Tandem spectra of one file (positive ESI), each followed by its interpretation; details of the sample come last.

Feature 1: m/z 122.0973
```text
122.0959 = 100 (precursor)
79.0549 = 45 (C6H7+ (loss of C2H5N))
77.0392 = 31 (C6H5+ (loss of C2H7N))
106.0648 = 28 (C7H8N+ (loss of CH4))
107.0711 = 14
120.0786 = 11
53.0412 = 6
80.0503 = 6 (C5H6N+ (loss of C3H6))
51.0250 = 6
92.0500 = 6 (C6H6N+ (loss of C2H6))
78.0349 = 3 (C5H4N+ (loss of C3H8))
94.0643 = 2 (C6H8N+ (loss of C2H4))
94.0684 = 2
65.0397 = 2
42.0460 = 1
```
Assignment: Ion C8H12N+, likely [M+H]+ of C8H11N; structure open. Estimated probability 0.99. Eluted at 7.6 min.
Possible structures for C8H11N [M+H]+ (probability): 2,4,6-Trimethylpyridine, Cc1cc(C)nc(C)c1, p=0.28; 2,3,6-trimethylpyridine, Cc1ccc(C)c(C)n1, p=0.06; 2,3,5-Trimethylpyridine, Cc1cnc(C)c(C)c1, p=0.04; not listed, p=0.62

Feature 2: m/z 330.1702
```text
133.0652 = 100 (C9H9O+)
105.0716 = 87
107.0507 = 74 (C7H7O+)
163.0759 = 73 (C10H11O2+)
189.0953 = 36
91.0556 = 34 (C7H7+)
207.0995 = 26
147.0823 = 25 (C10H11O+)
145.0654 = 24 (C10H9O+)
121.0652 = 23 (C8H9O+)
103.0556 = 19 (C8H7+)
131.0484 = 16
131.0878 = 15
159.0809 = 15 (C11H11O+)
93.0729 = 14
115.0565 = 13
128.0646 = 13
79.0571 = 11
135.0793 = 11
143.0857 = 10 (C11H11+)
77.0404 = 10 (C6H5+)
277.1293 = 8
171.0787 = 8
149.1292 = 8
149.0568 = 8
177.0865 = 7
81.0719 = 7
117.0714 = 7 (C9H9+)
```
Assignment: C19H20O4, [M+NH4]+: 2,2`-{Methylenebis[(4,1-phenylene)oxymethylene]}bis(oxirane) or an isomer (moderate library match). c1cc(OCC2CO2)ccc1Cc1ccc(OCC2CO2)cc1. Eluted at 7.7 min.

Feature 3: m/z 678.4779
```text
678.4726 = 100 (precursor)
661.4577 = 22 (C35H65O11+ (loss of NH3))
661.4343 = 13
291.2285 = 10
133.0849 = 9 (C6H13O3+)
247.2077 = 8 (C17H27O+)
89.0604 = 7 (C4H9O2+)
335.2582 = 6 (C21H35O3+)
573.3965 = 5 (C31H57O9+)
177.1107 = 4 (C8H17O4+)
535.3195 = 4
221.1393 = 3 (C10H21O5+)
87.0442 = 3 (C4H7O2+)
71.0866 = 2 (C5H11+)
85.1045 = 2
209.1201 = 2
45.0356 = 2
165.0884 = 2
265.1683 = 2
199.1846 = 1
219.1259 = 1
131.0696 = 1 (C6H11O3+)
120.0829 = 1
643.4694 = 1
137.0961 = 1 (C9H13O+)
381.2910 = 1
86.1004 = 1
127.1466 = 1
```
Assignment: Ion C35H68NO11+, likely [M+NH4]+ of C35H64O11; structure open. Estimated probability 0.94. Eluted at 7.5 min.
Possible structures for C35H64O11 [M+NH4]+ (probability): CCCCCCCCCc1ccc(OCCOCCOCCOCCOCCOCCOCCOCCOCCOCCO)cc1, p=0.49; CCCCCCCCCc1ccccc1OCCOCCOCCOCCOCCOCCOCCOCCOCCOCCO, p=0.09; CCC(C)CCC(CC)c1ccc(OCCOCCOCCOCCOCCOCCOCCOCCOCCOCCO)cc1, p=0.04; CC(C)C(C)CC(C)(C)c1ccc(OCCOCCOCCOCCOCCOCCOCCOCCOCCOCCO)cc1, p=0.04; not listed, p=0.34

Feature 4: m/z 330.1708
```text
133.0654 = 100 (C9H9O+)
105.0702 = 81
107.0484 = 58 (C7H7O+)
163.0750 = 53 (C10H11O2+)
91.0541 = 38 (C7H7+)
121.0650 = 32 (C8H9O+)
115.0541 = 30 (C9H7+)
145.0626 = 19
330.1689 = 17 (precursor)
189.0894 = 16
77.0376 = 14 (C6H5+)
131.0861 = 14
79.0563 = 13
103.0546 = 12 (C8H7+)
171.0857 = 12
95.0919 = 11
128.0629 = 10
159.0819 = 9 (C11H11O+)
147.0802 = 9 (C10H11O+)
98.9806 = 9
131.0488 = 8
135.0809 = 7
141.0696 = 5 (C11H9+)
180.0882 = 4
41.0450 = 4
57.0703 = 3
117.0660 = 3
111.1185 = 3
```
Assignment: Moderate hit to 2,2`-{Methylenebis[(4,1-phenylene)oxymethylene]}bis(oxirane), c1cc(OCC2CO2)ccc1Cc1ccc(OCC2CO2)cc1; C19H20O4 as [M+NH4]+. The formula is firmer than the structure. Eluted at 7.7 min.

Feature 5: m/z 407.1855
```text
333.1118 = 100 (C21H17O4+ (loss of C4H10O))
351.1201 = 72 (C21H19O5+ (loss of C4H8))
153.0183 = 70 (C7H5O4+)
407.1883 = 52 (precursor)
339.1268 = 26 (C20H19O5+ (loss of C5H8))
213.0894 = 22 (C14H13O2+)
179.0327 = 20 (C9H7O4+)
199.1089 = 14
315.0965 = 12
318.0847 = 11
225.0891 = 8
69.0724 = 8
265.1205 = 7 (C18H17O2+)
221.0986 = 7 (C16H13O+)
183.0785 = 7
255.1757 = 7 (C18H23O+)
173.0944 = 6
171.0792 = 6 (C12H11O+)
197.0964 = 6 (C14H13O+)
165.0185 = 5 (C8H5O4+)
119.0471 = 5
291.0666 = 5 (C18H11O4+)
167.0833 = 5
195.0830 = 5
287.1092 = 5 (C20H15O2+)
249.0899 = 5 (C17H13O2+)
281.1536 = 4 (C19H21O2+)
198.0621 = 4
```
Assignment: Ion C25H27O5+, likely [M+H]+ of C25H26O5; structure open. Estimated probability 0.91. Eluted at 7.7 min.
Possible structures for C25H26O5 [M+H]+ (probability): Sigmoidin E, CC(C)=CCc1cc(C2CC(=O)c3c(O)cc(O)cc3O2)cc2c1OC(C)(C)C=C2, p=0.46; not listed, p=0.54

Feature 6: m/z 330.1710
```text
133.0650 = 100 (C9H9O+)
105.0709 = 64
163.0754 = 59 (C10H11O2+)
107.0494 = 43 (C7H7O+)
121.0639 = 29 (C8H9O+)
91.0561 = 27
159.0802 = 24 (C11H11O+)
145.0659 = 21 (C10H9O+)
79.0548 = 17 (C6H7+)
147.0815 = 17 (C10H11O+)
189.0907 = 16 (C12H13O2+)
177.0908 = 11
115.0523 = 11
131.0468 = 10
131.0871 = 9
207.1035 = 7
249.0939 = 7 (C17H13O2+ (loss of C2H11NO2))
98.9859 = 7
221.0872 = 7
135.0817 = 7
103.0567 = 6
77.0417 = 6
129.0690 = 6 (C10H9+)
143.0839 = 5
231.0993 = 5
121.0300 = 5
109.0650 = 5
181.0646 = 5 (C13H9O+)
```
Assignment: [M+NH4]+ of C19H20O4. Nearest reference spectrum 2,2`-{Methylenebis[(4,1-phenylene)oxymethylene]}bis(oxirane), c1cc(OCC2CO2)ccc1Cc1ccc(OCC2CO2)cc1; the fit is partial, so an isomer is as likely. Eluted at 7.5 min.

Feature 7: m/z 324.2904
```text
307.2634 = 100 (C20H35O2+ (loss of NH3))
81.0711 = 66 (C6H9+)
95.0862 = 61 (C7H11+)
67.0560 = 46 (C5H7+)
109.1017 = 38 (C8H13+)
324.2903 = 33 (precursor)
123.1175 = 19 (C9H15+)
69.0712 = 19 (C5H9+)
289.2552 = 19 (C20H33O+ (loss of H2O + NH3))
79.0563 = 19
127.1126 = 17 (C8H15O+)
57.0725 = 15
93.0712 = 15 (C7H9+)
147.1166 = 12 (C11H15+)
135.1173 = 12 (C10H15+)
83.0870 = 12 (C6H11+)
107.0879 = 10
121.1023 = 9 (C9H13+)
137.1317 = 9 (C10H17+)
119.0846 = 8 (C9H11+)
271.2454 = 8 (C20H31+ (loss of 2 H2O + NH3))
139.1120 = 8 (C9H15O+)
195.1422 = 8
165.1295 = 7
173.1341 = 7 (C13H17+)
181.1566 = 7
145.1011 = 7 (C11H13+)
159.1163 = 7 (C12H15+)
```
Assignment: Composition C20H38NO2+; not identified further. Estimated probability 1.00. Eluted at 7.6 min.

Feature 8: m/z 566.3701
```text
549.3431 = 100 (C32H45N4O4+ (loss of NH3))
289.1906 = 57
120.0809 = 39 (C8H10N+)
261.1948 = 37
261.1595 = 37 (C15H21N2O2+)
521.3476 = 34 (C31H45N4O3+ (loss of CH3NO))
408.2320 = 28
233.1640 = 28
402.2804 = 27 (C28H36NO+)
436.2616 = 26
114.1292 = 14 (C7H16N+)
391.2435 = 11
363.2105 = 11 (C23H27N2O2+)
436.2411 = 10
86.0982 = 7 (C5H12N+)
357.2518 = 6
329.2516 = 6 (C22H33O2+)
464.2430 = 4
163.0744 = 3
521.3801 = 3
```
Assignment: Composition C32H48N5O4+; not identified further. Class: Carboxylic acids and derivatives. Estimated probability 0.98. Eluted at 7.7 min.

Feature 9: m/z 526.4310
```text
509.4040 = 100 (C27H57O8+ (loss of NH3))
526.4291 = 59 (precursor)
327.1986 = 37 (C14H31O8+)
89.0601 = 25
133.0843 = 24
177.1111 = 19
71.0866 = 10 (C5H11+)
57.0724 = 10
45.0357 = 7
227.2382 = 7 (C15H31O+)
445.3219 = 6
239.1418 = 6
227.1921 = 6
221.1372 = 6
147.1158 = 4
109.1007 = 3
99.1176 = 3
```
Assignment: Ion C27H60NO8+, likely [M+NH4]+ of C27H56O8; structure open. Estimated probability 0.97. Eluted at 7.8 min.
Possible structures for C27H56O8 [M+NH4]+ (probability): CCCCCCCCCCCCCOCCOCCOCCOCCOCCOCCOCCO, p=0.32; CC(C)CCCCCCCCCCOCCOCCOCCOCCOCCOCCOCCO, p=0.08; not listed, p=0.60

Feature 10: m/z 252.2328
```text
81.0710 = 100 (C6H9+)
95.0863 = 90 (C7H11+)
217.1959 = 61 (C16H25+ (loss of H2O + NH3))
73.0304 = 61
235.2092 = 59
55.0566 = 57
89.0602 = 52
93.0711 = 50 (C7H9+)
133.1003 = 48 (C10H13+)
97.1025 = 47 (C7H13+)
69.0704 = 42 (C5H9+)
67.0555 = 41 (C5H7+)
97.0647 = 41 (C6H9O+)
91.0538 = 41 (C7H7+)
105.0736 = 40
161.1367 = 36
79.0570 = 36
114.0896 = 32
109.1022 = 30 (C8H13+)
107.0855 = 29 (C8H11+)
135.1174 = 28 (C10H15+)
83.0863 = 26 (C6H11+)
123.1170 = 25 (C9H15+)
41.0432 = 22
98.0960 = 21 (C6H12N+)
86.0589 = 19 (C4H8NO+)
100.0770 = 18 (C5H10NO+)
207.1644 = 17
```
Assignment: Composition C16H30NO+; not identified further. Estimated probability 0.95. Eluted at 7.6 min.

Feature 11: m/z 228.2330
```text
228.2310 = 100 (precursor)
60.0453 = 12 (C2H6NO+)
43.0578 = 11
41.0418 = 9
95.0846 = 8 (C7H11+)
93.0700 = 5 (C7H9+)
81.0752 = 5
67.0538 = 3 (C5H7+)
109.1016 = 3 (C8H13+)
85.0999 = 3 (C6H13+)
57.0689 = 2 (C4H9+)
43.0192 = 2 (C2H3O+)
55.0561 = 2
81.0683 = 1
```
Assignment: Ion C14H30NO+, likely [M+H]+ of C14H29NO; structure open. Estimated probability 0.90. Eluted at 7.8 min.
Possible structures for C14H29NO [M+H]+ (probability): N-dodecylacetamide, CCCCCCCCCCCCNC(C)=O, p=0.31; Tetradecanamide, CCCCCCCCCCCCCC(N)=O, p=0.05; not listed, p=0.64

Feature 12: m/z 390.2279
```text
133.0647 = 100 (C9H9O+)
107.0496 = 45 (C7H7O+)
163.0752 = 39 (C10H11O2+)
105.0707 = 32 (C8H9+)
147.0795 = 29 (C10H11O+)
373.1825 = 27
173.0811 = 19 (C8H13O4+)
181.0864 = 19 (C10H13O3+)
121.0640 = 18 (C8H9O+)
145.0647 = 12 (C10H9O+)
91.0560 = 12 (C7H7+)
119.0855 = 11 (C9H11+)
129.0683 = 10
165.0912 = 10 (C10H13O2+)
131.0522 = 9
223.1318 = 8 (C13H19O3+)
207.1026 = 7 (C12H15O3+)
239.1030 = 6
117.0717 = 5 (C9H9+)
83.0502 = 4 (C5H7O+)
109.0603 = 4
129.0527 = 4
331.1642 = 4
161.0923 = 4
111.0433 = 3
249.1516 = 3
135.0834 = 3
277.1273 = 3
```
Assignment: Composition C22H32NO5+; not identified further. Estimated probability 0.99. Eluted at 7.7 min.

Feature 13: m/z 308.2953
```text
95.0862 = 100 (C7H11+)
81.0713 = 76 (C6H9+)
109.1022 = 61 (C8H13+)
291.2702 = 59 (C20H35O+ (loss of NH3))
69.0715 = 57 (C5H9+)
273.2572 = 45 (C20H33+ (loss of H2O + NH3))
83.0863 = 42 (C6H11+)
308.2957 = 41 (precursor)
55.0569 = 38
67.0557 = 33 (C5H7+)
97.1023 = 30 (C7H13+)
93.0710 = 28 (C7H9+)
79.0555 = 25 (C6H7+)
133.1013 = 24 (C10H13+)
119.0859 = 22 (C9H11+)
105.0707 = 22 (C8H9+)
123.1176 = 22 (C9H15+)
147.1168 = 21 (C11H15+)
121.1012 = 20 (C9H13+)
135.1168 = 17 (C10H15+)
107.0858 = 17 (C8H11+)
175.1475 = 16
91.0557 = 16 (C7H7+)
97.0653 = 14 (C6H9O+)
161.1338 = 13 (C12H17+)
71.0871 = 13 (C5H11+)
114.0916 = 13 (C6H12NO+)
149.1320 = 12 (C11H17+)
```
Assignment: Composition C20H38NO+; not identified further. Estimated probability 0.99. Eluted at 7.6 min.

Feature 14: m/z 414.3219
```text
271.1548 = 100 (C14H23O5+)
121.0654 = 61 (C8H9O+)
291.2202 = 40 (C15H31O5+)
396.3593 = 29
165.0941 = 29
89.0606 = 27
397.2864 = 22
71.0862 = 19 (C5H11+)
93.0715 = 17 (C7H9+)
91.0579 = 13
133.0860 = 10
397.2667 = 9
45.0371 = 7
105.0666 = 7
177.1132 = 6
111.0856 = 5
83.0881 = 4
147.0806 = 4 (C10H11O+)
```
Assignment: Composition C23H44NO5+; not identified further. Estimated probability 0.94. Eluted at 7.8 min.

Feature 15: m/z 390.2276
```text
133.0646 = 100 (C9H9O+)
163.0754 = 44 (C10H11O2+)
107.0500 = 41 (C7H7O+)
105.0704 = 39 (C8H9+)
147.0808 = 34 (C10H11O+)
373.1853 = 33
181.0854 = 27 (C10H13O3+)
145.0638 = 23 (C10H9O+)
173.0804 = 16 (C8H13O4+)
135.0820 = 15 (C9H11O+)
121.0650 = 14 (C8H9O+)
207.1004 = 13 (C12H15O3+)
165.0894 = 13
119.0868 = 10 (C9H11+)
131.0865 = 8 (C10H11+)
263.2376 = 7
155.0686 = 7
91.0560 = 7 (C7H7+)
159.0830 = 7
223.1327 = 6 (C13H19O3+)
103.0530 = 6 (C8H7+)
111.0450 = 5 (C6H7O2+)
239.1087 = 5
117.0690 = 5 (C9H9+)
79.0581 = 5
189.0897 = 4 (C12H13O2+)
77.0395 = 4
245.2215 = 4
```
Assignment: Composition C22H32NO5+; not identified further. Estimated probability 0.99. Eluted at 7.6 min.

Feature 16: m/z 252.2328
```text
81.0702 = 100 (C6H9+)
95.0860 = 77 (C7H11+)
69.0702 = 51 (C5H9+)
73.0278 = 50
217.1903 = 50
55.0558 = 49 (C4H7+)
235.2053 = 48 (C16H27O+ (loss of NH3))
67.0564 = 46
93.0705 = 40 (C7H9+)
109.1024 = 38 (C8H13+)
91.0558 = 36 (C7H7+)
79.0551 = 35 (C6H7+)
252.2319 = 34 (precursor)
83.0861 = 31 (C6H11+)
45.0348 = 30 (C2H5O+)
121.1042 = 28
123.1186 = 27 (C9H15+)
119.0889 = 23
207.1576 = 22
105.0693 = 22 (C8H9+)
41.0411 = 22
133.1040 = 19
57.0708 = 19 (C4H9+)
161.1316 = 17
135.1181 = 17 (C10H15+)
89.0606 = 17
107.0869 = 15 (C8H11+)
77.0418 = 14
```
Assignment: Composition C16H30NO+; not identified further. Estimated probability 1.00. Eluted at 7.6 min.

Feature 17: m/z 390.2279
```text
133.0659 = 100 (C9H9O+)
163.0764 = 38 (C10H11O2+)
107.0504 = 35 (C7H7O+)
147.0811 = 35 (C10H11O+)
105.0709 = 31 (C8H9+)
373.1834 = 28
121.0656 = 17 (C8H9O+)
181.0859 = 17 (C10H13O3+)
173.0859 = 10
145.0653 = 9 (C10H9O+)
91.0543 = 9 (C7H7+)
163.1127 = 8 (C11H15O+)
131.0524 = 8
223.1280 = 7
135.0809 = 6 (C9H11O+)
93.0713 = 5 (C7H9+)
79.0583 = 5
165.0920 = 5 (C10H13O2+)
119.0862 = 4 (C9H11+)
207.1038 = 4
155.0716 = 4
57.0383 = 4
171.0827 = 4
117.0713 = 4
249.1535 = 3
77.0398 = 3
201.1188 = 3
```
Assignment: Composition C22H32NO5+; not identified further. Estimated probability 0.99. Eluted at 7.5 min.

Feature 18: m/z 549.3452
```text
261.1605 = 100 (C15H21N2O2+)
289.1937 = 97
120.0821 = 88 (C8H10N+)
233.1653 = 83 (C14H21N2O+)
549.3460 = 79 (precursor)
436.2608 = 73
402.2772 = 71
261.1970 = 64 (C16H25N2O+)
408.2300 = 61
114.1290 = 53 (C7H16N+)
521.3632 = 27
357.2586 = 17 (C27H33+)
363.2162 = 14
86.0979 = 13 (C5H12N+)
363.2513 = 10
521.3185 = 10 (C30H41N4O4+ (loss of C2H4))
222.1325 = 7
521.3433 = 6
236.1465 = 6
329.2639 = 5
504.3235 = 4 (C31H42N3O3+ (loss of CH3NO))
436.2886 = 4
430.2783 = 4
106.0501 = 4
391.2290 = 4
97.0719 = 4
363.1925 = 3
```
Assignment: Ion C32H45N4O4+, likely [M+H]+ of C32H44N4O4; structure open. Estimated probability 0.92. Eluted at 7.8 min.

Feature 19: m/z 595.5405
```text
298.2741 = 100 (C18H36NO2+)
281.2484 = 52 (C18H33O2+)
280.2611 = 52
263.2369 = 44 (C18H31O+)
245.2258 = 25 (C18H29+)
172.1349 = 8 (C9H18NO2+)
156.1370 = 7 (C9H18NO+)
155.1090 = 7
95.0863 = 6 (C7H11+)
299.2784 = 5
81.0707 = 5 (C6H9+)
147.1175 = 5 (C11H15+)
123.1183 = 5 (C9H15+)
163.1490 = 5 (C12H19+)
109.1018 = 5 (C8H13+)
165.1610 = 4
149.1345 = 4
161.1322 = 4 (C12H17+)
578.5204 = 4 (C36H68NO4+ (loss of NH3))
221.2217 = 4
170.1525 = 4
139.1121 = 4
133.0991 = 4
107.0872 = 3
175.1488 = 3
207.1693 = 3
69.0716 = 3
135.1165 = 3
```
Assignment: Composition C36H71N2O4+; not identified further. Estimated probability 0.99. Eluted at 7.5 min.

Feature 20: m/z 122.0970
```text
122.0972 = 100 (precursor)
79.0556 = 30 (C6H7+ (loss of C2H5N))
106.0660 = 25 (C7H8N+ (loss of CH4))
77.0408 = 18
107.0740 = 13
120.0805 = 10
80.0518 = 6
94.0658 = 6 (C6H8N+ (loss of C2H4))
81.0705 = 5 (C6H9+ (loss of C2H3N))
78.0351 = 3 (C5H4N+ (loss of C3H8))
93.0556 = 3
51.0262 = 3
53.0451 = 2
92.0502 = 2 (C6H6N+ (loss of C2H6))
67.0411 = 2
42.0378 = 2
119.0781 = 2
66.0493 = 2
50.0177 = 1
43.0566 = 1
41.0418 = 1
91.0587 = 1
91.0411 = 1
```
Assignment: Ion C8H12N+, likely [M+H]+ of C8H11N; structure open. Estimated probability 0.97. Eluted at 7.5 min.
Possible structures for C8H11N [M+H]+ (probability): 2,4,6-Trimethylpyridine, Cc1cc(C)nc(C)c1, p=0.28; 2,3,6-trimethylpyridine, Cc1ccc(C)c(C)n1, p=0.06; 2,3,5-Trimethylpyridine, Cc1cnc(C)c(C)c1, p=0.04; not listed, p=0.62

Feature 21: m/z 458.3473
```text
315.1794 = 100 (C16H27O6+)
441.3293 = 56
121.0647 = 38 (C8H9O+)
165.0918 = 32 (C10H13O2+)
89.0604 = 28
291.2395 = 28
335.2553 = 26
441.3122 = 22
133.0868 = 19
209.1174 = 14 (C12H17O3+)
247.2016 = 11
71.0863 = 11 (C5H11+)
93.0732 = 9
121.1018 = 8 (C9H13+)
147.0804 = 7 (C10H11O+)
45.0369 = 7
85.1038 = 6
91.0556 = 6 (C7H7+)
247.2174 = 6
291.2192 = 4
```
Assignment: Composition C25H48NO6+; not identified further. Estimated probability 0.99. Eluted at 7.7 min.

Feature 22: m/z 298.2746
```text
95.0861 = 100 (C7H11+)
81.0706 = 85 (C6H9+)
109.1015 = 70 (C8H13+)
67.0556 = 62 (C5H7+)
69.0714 = 53 (C5H9+)
83.0865 = 47 (C6H11+)
245.2265 = 39 (C18H29+ (loss of 2 H2O + NH3))
263.2357 = 37 (C18H31O+ (loss of H2O + NH3))
55.0563 = 37
97.1012 = 35 (C7H13+)
91.0547 = 29 (C7H7+)
119.0856 = 27 (C9H11+)
79.0557 = 26 (C6H7+)
133.1014 = 26 (C10H13+)
93.0712 = 26 (C7H9+)
147.1160 = 25 (C11H15+)
105.0699 = 24 (C8H9+)
107.0861 = 24 (C8H11+)
123.1163 = 24 (C9H15+)
121.1009 = 21 (C9H13+)
155.1057 = 19 (C9H15O2+)
280.2625 = 16 (C18H34NO+ (loss of H2O))
135.1161 = 15 (C10H15+)
57.0716 = 15 (C4H9+)
161.1321 = 14 (C12H17+)
71.0870 = 13 (C5H11+)
175.1487 = 13
298.2721 = 12 (precursor)
```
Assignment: Composition C18H36NO2+; not identified further. Estimated probability 1.00. Eluted at 7.6 min.

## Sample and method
Source given for the study: unidentified soil organisms
Mass spectrometer: TripleTOF 5600
Material: soil
Method: positive mode, TripleTOF 5600
Project: Nitrogen deposition soil samples
